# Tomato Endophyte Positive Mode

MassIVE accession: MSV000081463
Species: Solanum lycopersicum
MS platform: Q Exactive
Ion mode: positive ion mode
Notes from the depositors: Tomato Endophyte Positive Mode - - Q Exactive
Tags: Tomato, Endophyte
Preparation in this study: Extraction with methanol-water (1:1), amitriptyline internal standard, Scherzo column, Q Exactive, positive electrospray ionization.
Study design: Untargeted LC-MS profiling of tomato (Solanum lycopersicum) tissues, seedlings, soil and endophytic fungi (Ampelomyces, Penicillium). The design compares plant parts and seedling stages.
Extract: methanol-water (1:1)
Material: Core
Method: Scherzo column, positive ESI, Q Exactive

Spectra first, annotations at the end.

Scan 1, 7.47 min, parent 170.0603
84.0447|139
84.0811|143
96.0808|200
110.0601|284
110.0715|228
115.0544|2510 C9H7+ (C2HNO lost)
121.0650|452
124.0760|641
128.0707|391
134.0600|211
134.9966|118
142.0654|2318 C10H8N+ (CO lost)
142.0860|398
152.0707|766
160.0762|143
170.0603|10000 C11H8NO+ (precursor)
Scan 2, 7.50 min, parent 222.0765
91.0557|1057
118.0415|367
119.0493|1971 C8H7O+
135.0441|1162 C8H7O2+ (C3H5NO2 lost)
136.0397|321
148.0758|1215 C9H10NO+ (C2H2O3 lost)
163.0393|575 C9H7O3+ (C2H5NO lost)
176.0709|504 C10H10NO2+ (CH2O2 lost)
178.1229|1519
186.0552|521 C11H8NO2+ (2 H2O lost)
204.0659|10000 C11H10NO3+ (H2O lost)
222.0773|2070 C11H12NO4+ (precursor)
Scan 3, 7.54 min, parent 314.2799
70.0655|663 C4H8N+
72.0811|1372 C4H10N+
84.0810|1244 C5H10N+
86.0966|322
98.0602|341 C5H8NO+
107.0856|210
109.1013|347
112.1122|2095 C7H14N+
129.1389|353 C7H17N2+
133.1014|428 C10H13+
180.1387|181
222.1857|1013 C14H24NO+ (C3H12N2O lost)
226.1800|240 C13H24NO2+ (C4H12N2 lost)
240.1963|1023 C14H26NO2+ (C3H10N2 lost)
279.2432|569 C17H31N2O+ (H2O + NH3 lost)
296.2687|396 C17H34N3O+ (H2O lost)
297.2535|2087 C17H33N2O2+ (NH3 lost)
314.2799|10000 C17H36N3O2+ (precursor)
Scan 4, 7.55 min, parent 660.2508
117.0337|515 C8H5O+
125.0599|391
142.0865|1011 C7H12NO2+
145.0286|3066 C9H5O2+
160.0972|544 C7H14NO3+
177.0549|10000 C10H9O3+
321.0970|497 C16H17O7+
339.1083|334
Scan 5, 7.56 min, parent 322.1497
70.0655|1177 C4H8N+
72.0811|1328 C4H10N+
81.0337|2925 C5H5O+
86.0966|2937 C5H12N+
96.0445|1064 C5H6NO+
97.0286|1309 C5H5O2+
120.0809|1101 C8H10N+
128.1071|1443 C7H14NO+
146.1177|1030 C7H16NO2+
163.0392|1102 C9H7O3+
164.0427|1030
164.1073|3269 C10H14NO+
224.1286|3931 C12H18NO3+ (CH6O5 lost)
226.1078|990 C11H16NO4+ (C2H8O4 lost)
244.1181|2808 C11H18NO5+ (C2H6O3 lost)
286.1285|10000 C13H20NO6+ (2 H2O lost)
304.1388|3394 C13H22NO7+ (H2O lost)
322.1484|3015 C13H24NO8+ (precursor)
Scan 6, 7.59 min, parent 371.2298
70.0655|10000 C4H8N+
72.0811|4360 C4H10N+
84.0810|994 C5H10N+
86.0966|1500 C5H12N+
110.0713|509 C5H8N3+
127.0867|1121 C6H11N2O+
129.1022|942 C6H13N2O+
141.1024|4238 C7H13N2O+
155.0817|1111 C7H11N2O2+
169.0974|4226 C8H13N2O2+
169.1337|2063 C9H17N2O+
179.0341|959 C9H7O4+
197.1285|1201 C10H17N2O2+
203.1392|914 C9H19N2O3+
268.1656|1367 C13H22N3O3+
299.0914|534
300.1917|1088 C14H26N3O4+ (C3H5NO lost)
371.2304|920 C17H31N4O5+ (precursor)
Scan 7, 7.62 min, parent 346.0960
70.0654|325
86.0966|2175
135.0442|414 C8H7O2+
151.0214|416 C8H7OS+
155.0162|385
159.0443|767 C10H7O2+
160.0523|661
169.0320|1521 C8H9O2S+
175.0215|461 C10H7OS+
179.0164|10000 C9H7O2S+
193.0321|2201 C10H9O2S+
197.0269|712 C9H9O3S+
199.1807|582
221.0271|2285 C11H9O3S+
239.0376|3083 C11H11O4S+
329.0692|1267 C14H17O7S+ (NH3 lost)
346.0965|938 C14H20NO7S+ (precursor)
Scan 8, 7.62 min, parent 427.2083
70.0655|465 C4H8N+
72.0811|651 C4H10N+
117.0336|602 C8H5O+
145.0286|3953 C9H5O2+
150.0917|589 C9H12NO+
163.0392|321
177.0549|10000 C10H9O3+
215.1398|361
248.1288|457 C14H18NO3+
331.1655|842 C18H23N2O4+ (C2H8O4 lost)
343.1659|2159 C19H23N2O4+ (CH8O4 lost)
373.1767|444 C20H25N2O5+ (3 H2O lost)
391.1882|324
409.1979|1388 C20H29N2O7+ (H2O lost)
427.2120|389 C20H31N2O8+ (precursor)

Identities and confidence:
1 (170.0603): The ion is C11H8NO+.
2 (222.0765): The ion is C11H12NO4+.
3 (314.2799): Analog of 3-hydroxydecanoyl spermidine (CCCCCCCC(O)CC(=O)NCCCCNCCCN); mass difference -2.0157, -H2. So [M+H]+ of C17H35N3O2. The link is tentative.
4 (660.2508): Best ion formula, uncertain: C29H42NO16+.
5 (322.1497): Ion C13H24NO8+, likely [M+H]+ of C13H23NO8; structure open.
Candidates for C13H23NO8 [M+H]+, with the chance of each: 0.08 COC(=O)C(CC(C)C)NC(=O)C1OC(O)C(O)C(O)C1O (in silico); 0.04 COC(=O)C(CC(C)C)NC(=O)C(O)C(O)C(O)C(O)C=O (in silico); 0.88 something else
6 (371.2298): Ion C17H31N4O5+, likely [M+H]+ of C17H30N4O5; structure open. Likely class: Polypeptides.
Candidates for C17H30N4O5 [M+H]+, with the chance of each: 0.13 COC(=O)C(C)NC(=O)C(NC(=O)C1CCCN1C(=O)C(C)N)C(C)C (in silico); 0.87 something else
7 (346.0960): Formula only (level 4): ion C14H20NO7S+; adduct uncertain.
8 (427.2083): Ion C20H31N2O8+, likely [M+H]+ of C20H30N2O8; structure open.
Candidates for C20H30N2O8 [M+H]+, with the chance of each: 0.22 COc1cc(C=CC(=O)NCCCCNCC(=O)C(O)C(O)C(O)CO)ccc1O (in silico); 0.78 something else
